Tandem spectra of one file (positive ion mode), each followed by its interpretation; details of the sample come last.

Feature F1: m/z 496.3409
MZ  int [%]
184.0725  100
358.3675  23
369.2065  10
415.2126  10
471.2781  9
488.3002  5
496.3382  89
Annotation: Composition C24H51NO7P+; not identified further. Likely class: Glycerophospholipids. (p = 1.00). tR 1.4 min.
Assigned peaks: m/z 496.3382 C24H51NO7P+ (precursor); m/z 369.2065 C16H34O7P+; m/z 358.3675 C22H48NO2+; m/z 184.0725 C5H15NO4P+

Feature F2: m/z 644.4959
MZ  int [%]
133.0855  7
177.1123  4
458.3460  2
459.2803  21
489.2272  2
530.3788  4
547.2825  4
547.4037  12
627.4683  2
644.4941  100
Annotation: Composition C32H70NO11+; not identified further. Likely class: Organooxygen compounds. (p = 0.96). tR 1.4 min.
Assigned peaks: m/z 644.4941 C32H70NO11+ (precursor); m/z 627.4683 C32H67O11+ (NH3 lost); m/z 459.2803 C20H43O11+; m/z 177.1123 C8H17O4+; m/z 133.0855 C6H13O3+

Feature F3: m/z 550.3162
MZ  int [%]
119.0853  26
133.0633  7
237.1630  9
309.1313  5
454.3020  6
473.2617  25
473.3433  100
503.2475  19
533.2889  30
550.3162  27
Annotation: Precursor ion composition C23H45ClN7O6+; no structure assigned. tR 1.6 min.
Assigned peaks: m/z 550.3162 C23H45ClN7O6+ (precursor); m/z 533.2889 C23H42ClN6O6+ (NH3 lost); m/z 473.3433 C22H45N6O5+ (CClNO lost); m/z 473.2617 C21H38ClN6O4+ (C2H7NO2 lost); m/z 309.1313 C11H22ClN4O4+; m/z 119.0853 C9H11+

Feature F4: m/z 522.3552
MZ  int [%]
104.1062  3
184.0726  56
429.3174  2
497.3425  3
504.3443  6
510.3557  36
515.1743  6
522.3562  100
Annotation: LPC 18:1, C26H52NO7P, [M+H]+; lysophosphatidylcholine by its class-specific fragments. Double-bond position and branching are not determined. tR 1.7 min.
Assigned peaks: m/z 522.3562 C26H53NO7P+ (precursor); m/z 504.3443 C26H51NO6P+ (H2O lost); m/z 184.0726 C5H15NO4P+; m/z 104.1062 C5H14NO+

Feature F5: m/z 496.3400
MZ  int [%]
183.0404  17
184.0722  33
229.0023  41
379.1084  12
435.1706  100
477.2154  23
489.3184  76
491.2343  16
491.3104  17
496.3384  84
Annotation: Level 3: LPC 16:0 | C24H50NO7P | [M+H]+. tR 1.7 min.
Assigned peaks: m/z 496.3384 C24H51NO7P+ (precursor); m/z 184.0722 C5H15NO4P+; m/z 183.0404 C5H12O5P+

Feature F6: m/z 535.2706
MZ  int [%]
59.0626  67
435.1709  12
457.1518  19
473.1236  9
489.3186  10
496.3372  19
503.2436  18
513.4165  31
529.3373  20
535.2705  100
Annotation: Not annotated. tR 1.7 min.

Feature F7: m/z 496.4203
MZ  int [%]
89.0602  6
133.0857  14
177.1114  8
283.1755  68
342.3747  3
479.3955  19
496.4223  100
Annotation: Likely formula C26H54O7 ([M+NH4]+, ion C26H58NO7+). Likely class: Organooxygen compounds. (p = 0.99). tR 2.4 min.
Chance of each structure for C26H54O7 [M+NH4]+: 3,6,9,12,15,18-Hexaoxadotriacontan-1-ol, CCCCCCCCCCCCCCOCCOCCOCCOCCOCCOCCO: 0.30; CCCCCCCCCCCCC(C)OCCOCCOCCOCCOCCOCCO (in silico): 0.07; not listed: 0.63
Assigned peaks: m/z 496.4223 C26H58NO7+ (precursor); m/z 479.3955 C26H55O7+ (NH3 lost); m/z 342.3747 C22H48NO+; m/z 283.1755 C12H27O7+

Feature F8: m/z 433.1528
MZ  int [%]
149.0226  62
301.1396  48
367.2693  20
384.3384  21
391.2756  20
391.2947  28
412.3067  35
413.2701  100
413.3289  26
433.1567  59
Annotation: Not annotated. tR 2.9 min.

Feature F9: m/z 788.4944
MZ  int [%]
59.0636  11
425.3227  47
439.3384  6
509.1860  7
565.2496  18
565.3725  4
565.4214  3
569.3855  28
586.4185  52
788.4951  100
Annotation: No annotation. tR 3.5 min.

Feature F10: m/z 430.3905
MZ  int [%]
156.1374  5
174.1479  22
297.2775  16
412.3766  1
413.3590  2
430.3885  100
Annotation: Composition C25H52NO4+; not identified further. Likely class: Fatty Acyls. (p = 1.00). tR 4.3 min.
Assigned peaks: m/z 430.3885 C25H52NO4+ (precursor); m/z 413.3590 C25H49O4+ (NH3 lost); m/z 412.3766 C25H50NO3+ (H2O lost); m/z 297.2775 C19H37O2+; m/z 174.1479 C9H20NO2+; m/z 156.1374 C9H18NO+

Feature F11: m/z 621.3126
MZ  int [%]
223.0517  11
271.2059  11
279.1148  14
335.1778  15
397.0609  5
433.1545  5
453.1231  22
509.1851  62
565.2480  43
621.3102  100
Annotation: Likely formula C33H50O7P2 ([M+H]+, ion C33H51O7P2+). Likely class: Benzene and substituted derivatives. (p = 0.95). tR 4.6 min.
Chance of each structure for C33H50O7P2 [M+H]+: CC(C)(C)c1ccc(OP2OCC3(CO2)COP(=O)(Oc2ccc(C(C)(C)C)cc2C(C)(C)C)OC3)c(C(C)(C)C)c1: 0.30; CC(C)(C)c1ccc(OP2(=O)OCC3(CO2)COP(=O)(c2ccc(C(C)(C)C)cc2C(C)(C)C)OC3)c(C(C)(C)C)c1 (in silico): 0.04; not listed: 0.66
Assigned peaks: m/z 621.3102 C33H51O7P2+ (precursor); m/z 565.2480 C29H43O7P2+ (C4H8 lost); m/z 509.1851 C25H35O7P2+; m/z 453.1231 C21H27O7P2+; m/z 433.1545 C19H31O7P2+; m/z 397.0609 C17H19O7P2+; m/z 271.2059 C19H27O+; m/z 223.0517 C11H12O3P+

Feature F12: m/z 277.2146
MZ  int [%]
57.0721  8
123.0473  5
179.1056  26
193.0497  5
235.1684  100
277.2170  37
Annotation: Likely formula C18H28O2 ([M+H]+, ion C18H29O2+). (p = 0.96). tR 5.6 min.
Assigned peaks: m/z 277.2170 C18H29O2+ (precursor); m/z 235.1684 C15H23O2+ (C3H6 lost); m/z 179.1056 C11H15O2+ (C7H14 lost)

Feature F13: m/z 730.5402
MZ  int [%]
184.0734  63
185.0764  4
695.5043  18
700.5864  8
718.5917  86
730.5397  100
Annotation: Level 3: PC 32:2 | C40H76NO8P | [M+H]+. tR 5.7 min.
Assigned peaks: m/z 730.5397 C40H77NO8P+ (precursor); m/z 695.5043 C40H72O7P+ (H2O + NH3 lost); m/z 184.0734 C5H15NO4P+

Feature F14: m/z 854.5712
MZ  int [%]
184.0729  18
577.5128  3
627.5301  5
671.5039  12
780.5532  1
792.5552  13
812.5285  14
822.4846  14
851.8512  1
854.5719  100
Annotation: PC 42:10, C50H80NO8P, [M+H]+; phosphatidylcholine by its class-specific fragments. Only the total of carbons and double bonds is known. tR 5.7 min.
Assigned peaks: m/z 854.5719 C50H81NO8P+ (precursor); m/z 812.5285 C47H75NO8P+ (C3H6 lost); m/z 184.0729 C5H15NO4P+

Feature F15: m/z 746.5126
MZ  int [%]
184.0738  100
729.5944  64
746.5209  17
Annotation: Level 4: C43H73NO7P+. tR 5.9 min.
Assigned peaks: m/z 184.0738 C5H15NO4P+

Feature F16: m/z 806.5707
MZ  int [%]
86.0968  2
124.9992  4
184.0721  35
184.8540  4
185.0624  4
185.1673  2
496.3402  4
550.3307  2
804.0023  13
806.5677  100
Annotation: Lipid: PC 38:6 (C46H80NO8P, [M+H]+). tR 6.0 min.
Assigned peaks: m/z 806.5677 C46H81NO8P+ (precursor); m/z 550.3307 C30H49NO6P+; m/z 184.0721 C5H15NO4P+; m/z 124.9992 C2H6O4P+; m/z 86.0968 C5H12N+

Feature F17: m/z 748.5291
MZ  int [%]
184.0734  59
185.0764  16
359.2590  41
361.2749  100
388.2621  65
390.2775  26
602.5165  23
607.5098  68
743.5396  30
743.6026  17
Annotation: Composition C43H75NO7P+; not identified further. Likely class: Glycerophospholipids. (p = 1.00). tR 6.3 min.
Assigned peaks: m/z 607.5098 C41H67O3+; m/z 602.5165 C38H68NO4+; m/z 361.2749 C23H37O3+; m/z 359.2590 C23H35O3+; m/z 184.0734 C5H15NO4P+

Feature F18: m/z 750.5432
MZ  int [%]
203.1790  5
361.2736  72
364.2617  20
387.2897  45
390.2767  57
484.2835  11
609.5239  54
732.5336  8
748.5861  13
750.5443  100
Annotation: Composition C43H77NO7P+; not identified further. Likely class: Glycerophospholipids. (p = 0.99). tR 6.7 min.
Assigned peaks: m/z 750.5443 C43H77NO7P+ (precursor); m/z 732.5336 C43H75NO6P+ (H2O lost); m/z 609.5239 C41H69O3+; m/z 484.2835 C25H43NO6P+; m/z 387.2897 C25H39O3+; m/z 361.2736 C23H37O3+; m/z 203.1790 C15H23+

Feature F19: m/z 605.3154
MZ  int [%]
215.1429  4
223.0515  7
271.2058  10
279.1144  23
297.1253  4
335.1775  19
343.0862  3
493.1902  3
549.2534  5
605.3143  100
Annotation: [M+H]+ of C33H50O6P2. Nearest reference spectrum Bis (2,4-di-tert-butylphenyl) pentaerythritol diphosphite, O1CC2(COP1Oc1ccc(C(C)(C)C)cc1C(C)(C)C)COP(Oc1ccc(C(C)(C)C)cc1C(C)(C)C)OC2; the fit is partial, so an isomer is as likely. tR 7.2 min.
Assigned peaks: m/z 605.3143 C33H51O6P2+ (precursor); m/z 335.1775 C19H28O3P+; m/z 271.2058 C19H27O+; m/z 223.0515 C11H12O3P+; m/z 215.1429 C15H19O+

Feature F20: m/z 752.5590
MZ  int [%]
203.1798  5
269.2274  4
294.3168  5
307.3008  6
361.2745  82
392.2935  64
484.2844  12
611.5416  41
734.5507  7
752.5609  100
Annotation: Composition C43H79NO7P+; not identified further. Likely class: Glycerophospholipids. (p = 0.99). tR 7.3 min.
Assigned peaks: m/z 752.5609 C43H79NO7P+ (precursor); m/z 734.5507 C43H77NO6P+ (H2O lost); m/z 611.5416 C41H71O3+; m/z 484.2844 C25H43NO6P+; m/z 361.2745 C23H37O3+; m/z 307.3008 C21H39O+; m/z 294.3168 C20H40N+; m/z 269.2274 C20H29+; m/z 203.1798 C15H23+

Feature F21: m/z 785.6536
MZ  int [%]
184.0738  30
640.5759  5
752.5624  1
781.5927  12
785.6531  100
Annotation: [M+H]+ of SM 40:2;O2, C45H89N2O6P (rule-based lipid annotation). Only the total of carbons and double bonds is known. tR 7.3 min.
Assigned peaks: m/z 785.6531 C45H90N2O6P+ (precursor); m/z 640.5759 C39H79NO3P+; m/z 184.0738 C5H15NO4P+

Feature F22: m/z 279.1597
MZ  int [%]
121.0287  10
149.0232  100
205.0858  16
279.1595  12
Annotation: Likely formula C16H22O4 ([M+H]+, ion C16H23O4+). Likely class: Benzene and substituted derivatives. (p = 0.97). tR 7.8 min.
Chance of each structure for C16H22O4 [M+H]+: Octyl hydrogen phthalate, CCCCCCCCOC(=O)c1ccccc1C(=O)O: 0.49; Dibutyl phthalate, CCCCOC(=O)c1ccccc1C(=O)OCCCC: 0.08; Diisobutyl phthalate, CC(C)COC(=O)c1ccccc1C(=O)OCC(C)C: 0.03; not listed: 0.40
Assigned peaks: m/z 279.1595 C16H23O4+ (precursor); m/z 205.0858 C12H13O3+ (C4H10O lost); m/z 149.0232 C8H5O3+; m/z 121.0287 C7H5O2+

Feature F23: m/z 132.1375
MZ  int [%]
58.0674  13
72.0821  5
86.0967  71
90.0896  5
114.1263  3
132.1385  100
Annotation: Likely formula C7H17NO ([M+H]+, ion C7H18NO+). Likely class: Organonitrogen compounds. (p = 0.91). tR 9.6 min.
Assigned peaks: m/z 132.1385 C7H18NO+ (precursor); m/z 114.1263 C7H16N+ (H2O lost); m/z 86.0967 C5H12N+ (C2H6O lost)

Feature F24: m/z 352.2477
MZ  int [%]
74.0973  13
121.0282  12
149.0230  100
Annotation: Composition C20H34NO4+; not identified further. Likely class: Benzene and substituted derivatives. (p = 1.00). tR 10.0 min.
Chance of each structure for C20H30O4 [M+NH4]+: Dihexyl phthalate, CCCCCCOC(=O)c1ccccc1C(=O)OCCCCCC: 0.10; 1-butyl 2-(6-methylheptyl) benzene-1,2-dicarboxylate, CCCCOC(=O)c1ccccc1C(=O)OCCCCCC(C)C: 0.03; not listed: 0.87
Assigned peaks: m/z 149.0230 C8H5O3+; m/z 121.0282 C7H5O2+; m/z 74.0973 C4H12N+

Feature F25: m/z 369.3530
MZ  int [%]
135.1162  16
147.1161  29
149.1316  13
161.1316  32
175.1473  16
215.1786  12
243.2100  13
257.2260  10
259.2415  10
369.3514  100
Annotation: Composition C27H45+; not identified further. Likely class: Steroids and steroid derivatives. (p = 1.00). tR 11.1 min.
Assigned peaks: m/z 369.3514 C27H45+ (precursor); m/z 259.2415 C19H31+; m/z 257.2260 C19H29+; m/z 243.2100 C18H27+; m/z 215.1786 C16H23+; m/z 175.1473 C13H19+; m/z 161.1316 C12H17+; m/z 149.1316 C11H17+; m/z 147.1161 C11H15+; m/z 135.1162 C10H15+

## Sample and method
Run type: pooled QC
Method: QTOF positive mode
Data set: Metabolomics Workbench ST000681 - GNPS - Retinal tissue knockout to study efflux of cholesterol (AGCA1/G1 double KO - TY and LysM cre)
Tags: Metabolomics Workbench, ST000681, MS analysis
